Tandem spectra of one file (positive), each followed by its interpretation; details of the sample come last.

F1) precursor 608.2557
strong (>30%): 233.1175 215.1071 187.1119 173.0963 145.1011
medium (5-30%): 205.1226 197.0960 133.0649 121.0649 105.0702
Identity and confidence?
Tentative composition C26H42NO15+. Confidence 0.68. Retention time: 177 s.
Assigned peaks: 233.1175 = C14H17O3+; 215.1071 = C14H15O2+; 205.1226 = C13H17O2+; 197.0960 = C14H13O+; 187.1119 = C13H15O+; 173.0963 = C12H13O+; 145.1011 = C11H13+; 133.0649 = C9H9O+; 121.0649 = C8H9O+; 105.0702 = C8H9+

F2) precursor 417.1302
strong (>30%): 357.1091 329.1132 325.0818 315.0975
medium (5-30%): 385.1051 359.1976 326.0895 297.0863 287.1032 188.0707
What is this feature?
Likely formula C20H20N2O8 ([M+H]+, ion C20H21N2O8+). Confidence 0.93. Retention time: 183 s.
Assigned peaks: 357.1091 = C18H17N2O6+ (C2H4O2 lost); 329.1132 = C17H17N2O5+ (C3H4O3 lost); 326.0895 = C17H14N2O5+•; 325.0818 = C17H13N2O5+ (C3H8O3 lost); 315.0975 = C16H15N2O5+; 297.0863 = C16H13N2O4+; 287.1032 = C15H15N2O4+; 188.0707 = C11H10NO2+

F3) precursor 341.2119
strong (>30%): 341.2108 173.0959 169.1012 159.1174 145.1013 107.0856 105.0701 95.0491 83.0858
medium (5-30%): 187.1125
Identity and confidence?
Ion formula C22H29O3+; adduct and structure open. Confidence 0.99. Retention time: 287 s.
Assigned peaks: 341.2108 = C22H29O3+ (precursor); 187.1125 = C13H15O+; 173.0959 = C12H13O+; 169.1012 = C13H13+; 159.1174 = C12H15+; 145.1013 = C11H13+; 107.0856 = C8H11+; 105.0701 = C8H9+; 95.0491 = C6H7O+; 83.0858 = C6H11+

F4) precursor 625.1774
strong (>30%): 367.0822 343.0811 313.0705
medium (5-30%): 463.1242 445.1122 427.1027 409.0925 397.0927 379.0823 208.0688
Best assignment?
Ion formula C28H33O16+; adduct and structure open. Likely class: Flavonoids. Confidence 1.00. Retention time: 146 s.
Assigned peaks: 463.1242 = C22H23O11+; 445.1122 = C22H21O10+; 427.1027 = C22H19O9+; 397.0927 = C21H17O8+; 367.0822 = C20H15O7+; 343.0811 = C18H15O7+; 313.0705 = C17H13O6+

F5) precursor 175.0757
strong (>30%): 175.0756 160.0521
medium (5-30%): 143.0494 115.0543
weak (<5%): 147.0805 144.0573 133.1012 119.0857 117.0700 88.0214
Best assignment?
Ion formula C11H11O2+; adduct and structure open. Confidence 1.00. Retention time: 115 s.
Assigned peaks: 175.0756 = C11H11O2+ (precursor); 160.0521 = C10H8O2+•; 147.0805 = C10H11O+ (CO lost); 143.0494 = C10H7O+ (CH4O lost); 119.0857 = C9H11+ (C2O2 lost); 117.0700 = C9H9+ (C2H2O2 lost); 115.0543 = C9H7+ (C2H4O2 lost)

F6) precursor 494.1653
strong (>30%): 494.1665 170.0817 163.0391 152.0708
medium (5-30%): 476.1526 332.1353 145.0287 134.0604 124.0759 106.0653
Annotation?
Likely formula C23H27NO11 ([M+H]+, ion C23H28NO11+). Confidence 0.91. Retention time: 118 s.
Ranked candidates for C23H27NO11 [M+H]+: Cc1ncc(COC2OC(COC(=O)C=Cc3ccc(O)c(O)c3)C(O)C(O)C2O)c(CO)c1O (in silico) 0.13; none of these 0.87
Assigned peaks: 494.1665 = C23H28NO11+ (precursor); 332.1353 = C14H22NO8+; 170.0817 = C8H12NO3+; 163.0391 = C9H7O3+; 152.0708 = C8H10NO2+; 145.0287 = C9H5O2+; 134.0604 = C8H8NO+; 124.0759 = C7H10NO+; 106.0653 = C7H8N+

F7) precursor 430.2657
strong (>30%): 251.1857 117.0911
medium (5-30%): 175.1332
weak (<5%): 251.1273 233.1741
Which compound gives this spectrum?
Likely formula C18H36O10 ([M+NH4]+, ion C18H40NO10+). Likely class: Organooxygen compounds. Confidence 0.99. Retention time: 130 s.
Assigned peaks: 251.1857 = C12H27O5+; 233.1741 = C12H25O4+; 175.1332 = C9H19O3+; 117.0911 = C6H13O2+

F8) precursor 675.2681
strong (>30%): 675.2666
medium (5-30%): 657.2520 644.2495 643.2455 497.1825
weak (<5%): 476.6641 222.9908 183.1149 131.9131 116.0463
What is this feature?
Not annotated. Retention time: 285 s.

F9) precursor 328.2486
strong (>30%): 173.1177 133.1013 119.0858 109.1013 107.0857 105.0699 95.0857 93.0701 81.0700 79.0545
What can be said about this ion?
Ion formula C18H34NO4+; adduct and structure open. Confidence 1.00. Retention time: 284 s.
Assigned peaks: 173.1177 = C9H17O3+; 133.1013 = C10H13+; 119.0858 = C9H11+; 109.1013 = C8H13+; 107.0857 = C8H11+; 105.0699 = C8H9+; 95.0857 = C7H11+; 93.0701 = C7H9+; 81.0700 = C6H9+; 79.0545 = C6H7+

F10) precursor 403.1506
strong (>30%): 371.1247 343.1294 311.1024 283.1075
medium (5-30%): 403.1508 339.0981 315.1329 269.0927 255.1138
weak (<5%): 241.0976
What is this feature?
Likely formula C20H22N2O7 ([M+H]+, ion C20H23N2O7+). Confidence 0.92. Retention time: 195 s.
Assigned peaks: 403.1508 = C20H23N2O7+ (precursor); 371.1247 = C19H19N2O6+ (CH4O lost); 343.1294 = C18H19N2O5+ (C2H4O2 lost); 339.0981 = C18H15N2O5+ (C2H8O2 lost); 311.1024 = C17H15N2O4+ (C3H8O3 lost); 283.1075 = C16H15N2O3+; 269.0927 = C15H13N2O3+; 255.1138 = C15H15N2O2+; 241.0976 = C14H13N2O2+

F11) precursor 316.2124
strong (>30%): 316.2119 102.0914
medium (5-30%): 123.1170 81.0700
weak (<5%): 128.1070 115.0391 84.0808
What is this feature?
Likely formula C16H29NO5 ([M+H]+, ion C16H30NO5+). Likely class: Fatty Acyls. Confidence 0.91. Retention time: 110 s.
Ranked candidates for C16H29NO5 [M+H]+: COC(=O)CCC(=O)OCCN1C(C)(C)CC(O)CC1(C)C 0.11; CC1(C)CC(OC(=O)CCCC(=O)O)CC(C)(C)N1CCO (in silico) 0.03; COC(=O)CCC(=O)OC1CC(C)(C)N(CCO)C(C)(C)C1 (in silico) 0.03; none of these 0.83
Assigned peaks: 316.2119 = C16H30NO5+ (precursor); 128.1070 = C7H14NO+; 123.1170 = C9H15+; 102.0914 = C5H12NO+; 84.0808 = C5H10N+; 81.0700 = C6H9+

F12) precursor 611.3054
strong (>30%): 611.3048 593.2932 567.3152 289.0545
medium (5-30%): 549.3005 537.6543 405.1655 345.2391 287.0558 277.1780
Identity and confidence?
Likely formula C29H48O12 ([M+Na]+, ion C29H48NaO12+). Confidence 0.94. Retention time: 203 s.
Assigned peaks: 611.3048 = C29H48NaO12+ (precursor); 593.2932 = C29H46NaO11+ (H2O lost); 567.3152 = C28H48NaO10+ (CO2 lost); 345.2391 = C20H34NaO3+; 287.0558 = C15H11O6+; 277.1780 = C15H26NaO3+

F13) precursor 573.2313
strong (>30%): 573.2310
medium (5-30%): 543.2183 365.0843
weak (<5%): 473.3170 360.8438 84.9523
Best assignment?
Ion formula C28H38NaO11+; adduct and structure open. Confidence 0.90. Retention time: 198 s.
Ranked candidates for C28H38O11 [M+Na]+: CC(C=CC1(O)C(C)CC(=O)CC1(C)C)OC1OC(COC(=O)C=Cc2ccc(O)c(O)c2)C(O)C(O)C1O 0.26; none of these 0.74
Assigned peaks: 573.2310 = C28H38NaO11+ (precursor); 365.0843 = C15H18NaO9+

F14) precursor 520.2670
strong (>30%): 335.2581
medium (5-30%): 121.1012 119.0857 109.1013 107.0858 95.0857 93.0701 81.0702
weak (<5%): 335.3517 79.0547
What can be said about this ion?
Ion formula C24H43NO9P+; adduct and structure open. Likely class: Glycerophospholipids. Confidence 0.99. Retention time: 283 s.
Assigned peaks: 335.2581 = C21H35O3+; 121.1012 = C9H13+; 119.0857 = C9H11+; 109.1013 = C8H13+; 107.0858 = C8H11+; 95.0857 = C7H11+; 93.0701 = C7H9+; 81.0702 = C6H9+; 79.0547 = C6H7+

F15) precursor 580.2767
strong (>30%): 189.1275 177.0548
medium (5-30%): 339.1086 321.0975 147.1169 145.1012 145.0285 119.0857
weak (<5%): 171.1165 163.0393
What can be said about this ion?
Likely formula C29H38O11 ([M+NH4]+, ion C29H42NO11+). Likely class: Prenol lipids. Confidence 0.99. Retention time: 192 s.
Assigned peaks: 339.1086 = C16H19O8+; 321.0975 = C16H17O7+; 189.1275 = C13H17O+; 177.0548 = C10H9O3+; 171.1165 = C13H15+; 163.0393 = C9H7O3+; 147.1169 = C11H15+; 145.1012 = C11H13+; 145.0285 = C9H5O2+; 119.0857 = C9H11+

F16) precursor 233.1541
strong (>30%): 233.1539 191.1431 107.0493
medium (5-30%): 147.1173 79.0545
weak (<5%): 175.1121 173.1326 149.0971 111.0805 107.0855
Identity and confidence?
Ion formula C15H21O2+; adduct and structure open. Confidence 1.00. Retention time: 246 s.
Assigned peaks: 233.1539 = C15H21O2+ (precursor); 191.1431 = C13H19O+ (C2H2O lost); 175.1121 = C12H15O+ (C3H6O lost); 173.1326 = C13H17+ (C2H4O2 lost); 149.0971 = C10H13O+ (C5H8O lost); 147.1173 = C11H15+ (C4H6O2 lost); 111.0805 = C7H11O+; 107.0493 = C7H7O+; 79.0545 = C6H7+

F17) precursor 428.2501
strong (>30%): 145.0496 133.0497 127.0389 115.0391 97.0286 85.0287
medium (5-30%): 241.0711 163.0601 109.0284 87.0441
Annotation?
Likely formula C18H34O10 ([M+NH4]+, ion C18H38NO10+). Likely class: Fatty Acyls. Confidence 1.00. Retention time: 166 s.
Assigned peaks: 163.0601 = C6H11O5+; 145.0496 = C6H9O4+; 133.0497 = C5H9O4+; 127.0389 = C6H7O3+; 115.0391 = C5H7O3+; 109.0284 = C6H5O2+; 97.0286 = C5H5O2+; 87.0441 = C4H7O2+; 85.0287 = C4H5O2+

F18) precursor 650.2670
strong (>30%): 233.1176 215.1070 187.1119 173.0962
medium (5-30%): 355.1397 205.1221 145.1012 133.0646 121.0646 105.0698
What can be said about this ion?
Best formula C28H40O16 as [M+NH4]+; not identified further. Retention time: 180 s.
Assigned peaks: 355.1397 = C17H23O8+; 233.1176 = C14H17O3+; 215.1070 = C14H15O2+; 205.1221 = C13H17O2+; 187.1119 = C13H15O+; 173.0962 = C12H13O+; 145.1012 = C11H13+; 133.0646 = C9H9O+; 121.0646 = C8H9O+; 105.0698 = C8H9+

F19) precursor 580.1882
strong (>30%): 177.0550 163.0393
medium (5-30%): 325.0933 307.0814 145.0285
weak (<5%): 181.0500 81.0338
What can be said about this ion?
Likely formula C23H30O16 ([M+NH4]+, ion C23H34NO16+). This ion alone may not settle the call. Confidence 0.79. Retention time: 134 s.
Assigned peaks: 325.0933 = C15H17O8+; 307.0814 = C15H15O7+; 181.0500 = C9H9O4+; 177.0550 = C10H9O3+; 163.0393 = C9H7O3+; 145.0285 = C9H5O2+; 81.0338 = C5H5O+

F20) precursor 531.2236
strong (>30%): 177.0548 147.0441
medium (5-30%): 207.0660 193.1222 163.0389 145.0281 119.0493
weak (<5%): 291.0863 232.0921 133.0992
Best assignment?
Tentative composition C28H35O10+. Confidence 0.66. Retention time: 174 s.
Assigned peaks: 291.0863 = C15H15O6+; 207.0660 = C11H11O4+; 193.1222 = C12H17O2+; 177.0548 = C10H9O3+; 163.0389 = C9H7O3+; 147.0441 = C9H7O2+; 145.0281 = C9H5O2+; 119.0493 = C8H7O+

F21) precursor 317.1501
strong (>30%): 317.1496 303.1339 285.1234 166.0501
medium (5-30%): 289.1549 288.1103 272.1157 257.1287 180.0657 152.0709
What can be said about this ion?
Likely formula C17H20N2O4 ([M+H]+, ion C17H21N2O4+). Confidence 0.73. Retention time: 220 s.
Assigned peaks: 317.1496 = C17H21N2O4+ (precursor); 303.1339 = C16H19N2O4+ (CH2 lost); 289.1549 = C16H21N2O3+ (CO lost); 288.1103 = C15H16N2O4+•; 285.1234 = C16H17N2O3+ (CH4O lost); 272.1157 = C15H16N2O3+•; 257.1287 = C15H17N2O2+ (C2H4O2 lost); 180.0657 = C9H10NO3+; 166.0501 = C8H8NO3+; 152.0709 = C8H10NO2+

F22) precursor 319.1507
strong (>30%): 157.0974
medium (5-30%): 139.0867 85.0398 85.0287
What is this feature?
Tentative composition C13H23N2O7+. Confidence 0.64. Retention time: 31 s.
Assigned peaks: 157.0974 = C7H13N2O2+; 139.0867 = C7H11N2O+; 85.0398 = C3H5N2O+; 85.0287 = C4H5O2+

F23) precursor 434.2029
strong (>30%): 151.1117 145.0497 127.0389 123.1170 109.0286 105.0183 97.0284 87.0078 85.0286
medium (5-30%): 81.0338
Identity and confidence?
Likely formula C19H28O10 ([M+NH4]+, ion C19H32NO10+). Confidence 1.00. Retention time: 225 s.
Assigned peaks: 151.1117 = C10H15O+; 145.0497 = C6H9O4+; 127.0389 = C6H7O3+; 123.1170 = C9H15+; 109.0286 = C6H5O2+; 105.0183 = C3H5O4+; 97.0284 = C5H5O2+; 87.0078 = C3H3O3+; 85.0286 = C4H5O2+; 81.0338 = C5H5O+

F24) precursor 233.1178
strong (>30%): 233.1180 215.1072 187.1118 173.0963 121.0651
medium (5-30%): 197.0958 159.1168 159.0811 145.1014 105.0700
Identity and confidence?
Ion formula C14H17O3+; adduct and structure open. Confidence 1.00. Retention time: 202 s.
Assigned peaks: 233.1180 = C14H17O3+ (precursor); 215.1072 = C14H15O2+ (H2O lost); 197.0958 = C14H13O+ (2 H2O lost); 187.1118 = C13H15O+ (CH2O2 lost); 173.0963 = C12H13O+ (C2H4O2 lost); 159.1168 = C12H15+ (C2H2O3 lost); 159.0811 = C11H11O+ (C3H6O2 lost); 145.1014 = C11H13+ (C3H4O3 lost); 121.0651 = C8H9O+; 105.0700 = C8H9+

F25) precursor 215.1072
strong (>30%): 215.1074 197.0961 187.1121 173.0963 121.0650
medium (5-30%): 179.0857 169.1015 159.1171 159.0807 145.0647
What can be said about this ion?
Ion formula C14H15O2+; adduct and structure open. Confidence 1.00. Retention time: 202 s.
Assigned peaks: 215.1074 = C14H15O2+ (precursor); 197.0961 = C14H13O+ (H2O lost); 187.1121 = C13H15O+ (CO lost); 179.0857 = C14H11+ (2 H2O lost); 173.0963 = C12H13O+ (C2H2O lost); 169.1015 = C13H13+ (CH2O2 lost); 159.1171 = C12H15+ (C2O2 lost); 159.0807 = C11H11O+ (C3H4O lost); 145.0647 = C10H9O+ (C4H6O lost); 121.0650 = C8H9O+ (C6H6O lost)

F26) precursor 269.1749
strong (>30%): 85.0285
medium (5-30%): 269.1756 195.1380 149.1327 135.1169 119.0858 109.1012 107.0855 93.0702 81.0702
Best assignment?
Ion formula C15H25O4+; adduct and structure open. Confidence 0.99. Retention time: 208 s.
Assigned peaks: 269.1756 = C15H25O4+ (precursor); 195.1380 = C12H19O2+ (C3H6O2 lost); 149.1327 = C11H17+; 135.1169 = C10H15+; 119.0858 = C9H11+; 109.1012 = C8H13+; 107.0855 = C8H11+; 93.0702 = C7H9+; 85.0285 = C4H5O2+; 81.0702 = C6H9+

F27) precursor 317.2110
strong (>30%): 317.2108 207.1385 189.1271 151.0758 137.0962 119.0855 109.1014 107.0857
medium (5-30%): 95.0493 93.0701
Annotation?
Likely formula C20H28O3 ([M+H]+, ion C20H29O3+). Confidence 0.80. Retention time: 280 s.
Ranked candidates for C20H28O3 [M+H]+: hydroxyretinoate, CC(C=CC1=C(C)C(O)CCC1(C)C)=CC=CC(C)=CC(=O)O 0.18; CC(C=CC1=C(C)C(=O)C(O)CC1(C)C)=CC=CC(C)=CCO 0.07; CC(C=CC=C(C)C=CC(=O)C1(C)CC(O)CC1(C)C)=CC=O 0.05; CC(C=CC=C(C)C=CC12OC1(C)CC(O)CC2(C)C)=CC=O (in silico) 0.03; none of these 0.67
Assigned peaks: 317.2108 = C20H29O3+ (precursor); 207.1385 = C13H19O2+; 189.1271 = C13H17O+; 151.0758 = C9H11O2+; 137.0962 = C9H13O+; 119.0855 = C9H11+; 109.1014 = C8H13+; 107.0857 = C8H11+; 95.0493 = C6H7O+; 93.0701 = C7H9+

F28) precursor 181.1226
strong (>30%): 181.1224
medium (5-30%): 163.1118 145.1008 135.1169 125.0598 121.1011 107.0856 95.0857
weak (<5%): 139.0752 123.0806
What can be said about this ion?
Level 2: Dihydroactinidiolide | C11H16O2 | [M+H]+ | CC1(C)CCCC2(C)OC(=O)C=C12. Retention time: 231 s.
Assigned peaks: 181.1224 = C11H17O2+ (precursor); 163.1118 = C11H15O+ (H2O lost); 145.1008 = C11H13+ (2 H2O lost); 139.0752 = C8H11O2+ (C3H6 lost); 135.1169 = C10H15+ (CH2O2 lost); 125.0598 = C7H9O2+ (C4H8 lost); 123.0806 = C8H11O+ (C3H6O lost); 121.1011 = C9H13+ (C2H4O2 lost); 107.0856 = C8H11+ (C3H6O2 lost); 95.0857 = C7H11+ (C4H6O2 lost)

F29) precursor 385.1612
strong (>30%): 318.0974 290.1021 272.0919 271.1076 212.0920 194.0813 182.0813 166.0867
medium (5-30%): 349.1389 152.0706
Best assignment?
Ion formula C17H25N2O8+; adduct and structure open. This ion alone may not settle the call. Confidence 0.96. Retention time: 39 s.
Assigned peaks: 349.1389 = C17H21N2O6+ (2 H2O lost); 318.0974 = C16H16NO6+ (CH9NO2 lost); 290.1021 = C15H16NO5+ (C2H9NO3 lost); 272.0919 = C15H14NO4+; 271.1076 = C15H15N2O3+; 212.0920 = C10H14NO4+; 194.0813 = C10H12NO3+; 182.0813 = C9H12NO3+; 166.0867 = C9H12NO2+; 152.0706 = C8H10NO2+

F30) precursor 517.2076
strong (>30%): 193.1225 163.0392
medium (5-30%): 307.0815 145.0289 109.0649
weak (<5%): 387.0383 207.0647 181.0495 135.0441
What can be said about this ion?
Ion formula C27H33O10+; adduct and structure open. Confidence 0.99. Retention time: 156 s.
Assigned peaks: 307.0815 = C15H15O7+; 193.1225 = C12H17O2+; 163.0392 = C9H7O3+; 145.0289 = C9H5O2+; 109.0649 = C7H9O+

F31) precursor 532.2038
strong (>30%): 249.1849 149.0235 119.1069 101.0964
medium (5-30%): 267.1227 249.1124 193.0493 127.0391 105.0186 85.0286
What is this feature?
Likely formula C23H30O13 ([M+NH4]+, ion C23H34NO13+). Confidence 0.86. Retention time: 215 s.
Assigned peaks: 267.1227 = C14H19O5+; 249.1849 = C16H25O2+; 249.1124 = C14H17O4+; 193.0493 = C10H9O4+; 149.0235 = C8H5O3+; 127.0391 = C6H7O3+; 119.1069 = C6H15O2+; 105.0186 = C3H5O4+; 101.0964 = C6H13O+; 85.0286 = C4H5O2+

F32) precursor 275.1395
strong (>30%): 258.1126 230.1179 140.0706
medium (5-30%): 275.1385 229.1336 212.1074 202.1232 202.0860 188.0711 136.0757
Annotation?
Ion formula C15H19N2O3+; adduct and structure open. Confidence 0.98. Retention time: 218 s.
Assigned peaks: 275.1385 = C15H19N2O3+ (precursor); 258.1126 = C15H16NO3+ (NH3 lost); 230.1179 = C14H16NO2+ (CH3NO lost); 229.1336 = C14H17N2O+ (CH2O2 lost); 212.1074 = C14H14NO+ (CH5NO2 lost); 202.1232 = C13H16NO+ (C2H3NO2 lost); 202.0860 = C12H12NO2+ (C3H7NO lost); 188.0711 = C11H10NO2+ (C4H9NO lost); 140.0706 = C7H10NO2+; 136.0757 = C8H10NO+

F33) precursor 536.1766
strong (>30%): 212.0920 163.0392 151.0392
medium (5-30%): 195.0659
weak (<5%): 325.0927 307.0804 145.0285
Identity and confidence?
Ion formula C25H30NO12+; adduct and structure open. Confidence 1.00. Retention time: 144 s.
Assigned peaks: 212.0920 = C10H14NO4+; 195.0659 = C10H11O4+; 163.0392 = C9H7O3+; 151.0392 = C8H7O3+

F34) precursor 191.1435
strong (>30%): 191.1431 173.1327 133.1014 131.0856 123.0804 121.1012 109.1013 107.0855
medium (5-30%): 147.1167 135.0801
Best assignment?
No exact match. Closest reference: b-Caryophyllene oxide, C=C1CCC2OC2(C)CCC2C1CC2(C)C ([M+H]+ 221.1900), shifted by -30.0470 (-C2H6). (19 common, 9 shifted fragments) So [M+H]+ of C13H18O. The formula is firmer than the structure. Retention time: 192 s.
Assigned peaks: 191.1431 = C13H19O+ (precursor); 173.1327 = C13H17+ (H2O lost); 147.1167 = C11H15+ (C2H4O lost); 135.0801 = C9H11O+ (C4H8 lost); 133.1014 = C10H13+ (C3H6O lost); 131.0856 = C10H11+ (C3H8O lost); 123.0804 = C8H11O+ (C5H8 lost); 121.1012 = C9H13+ (C4H6O lost); 109.1013 = C8H13+ (C5H6O lost); 107.0855 = C8H11+ (C5H8O lost)

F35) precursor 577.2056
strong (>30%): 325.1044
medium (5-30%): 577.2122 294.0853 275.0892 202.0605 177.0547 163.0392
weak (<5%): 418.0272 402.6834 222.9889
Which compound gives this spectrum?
Likely formula C30H34O10 ([M+Na]+, ion C30H34NaO10+). Confidence 0.93. Retention time: 163 s.
Ranked candidates for C30H34O10 [M+Na]+: COC1=CC2(C=CC1=O)C(CO)C(c1ccc(O)c(OC)c1)OC2C(CO)Oc1ccc(C=CCO)cc1OC 0.12; none of these 0.88
Assigned peaks: 325.1044 = C17H18NaO5+; 275.0892 = C13H16NaO5+; 202.0605 = C10H11NaO3+•; 177.0547 = C10H9O3+; 163.0392 = C9H7O3+

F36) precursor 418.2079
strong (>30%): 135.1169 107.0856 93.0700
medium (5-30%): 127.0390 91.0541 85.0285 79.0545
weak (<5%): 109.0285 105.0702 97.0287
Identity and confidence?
Likely formula C19H28O9 ([M+NH4]+, ion C19H32NO9+). Likely class: Prenol lipids. Confidence 0.99. Retention time: 213 s.
Assigned peaks: 135.1169 = C10H15+; 127.0390 = C6H7O3+; 107.0856 = C8H11+; 93.0700 = C7H9+; 91.0541 = C7H7+; 85.0285 = C4H5O2+; 79.0545 = C6H7+

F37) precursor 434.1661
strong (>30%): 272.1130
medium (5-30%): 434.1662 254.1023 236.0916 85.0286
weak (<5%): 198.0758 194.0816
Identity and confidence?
Tentative composition C18H28NO11+. Confidence 0.90. Retention time: 32 s.
Assigned peaks: 434.1662 = C18H28NO11+ (precursor); 272.1130 = C12H18NO6+; 254.1023 = C12H16NO5+; 236.0916 = C12H14NO4+; 85.0286 = C4H5O2+

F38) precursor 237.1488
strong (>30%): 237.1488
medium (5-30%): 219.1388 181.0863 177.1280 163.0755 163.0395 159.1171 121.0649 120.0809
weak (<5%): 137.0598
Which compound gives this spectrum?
The ion is best explained as C14H21O3+. Retention time: 200 s.
Assigned peaks: 237.1488 = C14H21O3+ (precursor); 219.1388 = C14H19O2+ (H2O lost); 181.0863 = C10H13O3+ (C4H8 lost); 177.1280 = C12H17O+ (C2H4O2 lost); 163.0755 = C10H11O2+ (C4H10O lost); 159.1171 = C12H15+ (C2H6O3 lost); 137.0598 = C8H9O2+; 121.0649 = C8H9O+

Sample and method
Species: Cucumis melo (melon)
Mass spectrometer: Q Exactive
Treatment: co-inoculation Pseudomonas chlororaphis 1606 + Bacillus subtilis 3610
Material: leaves
Time: 5 days
Project: bacterized leaves
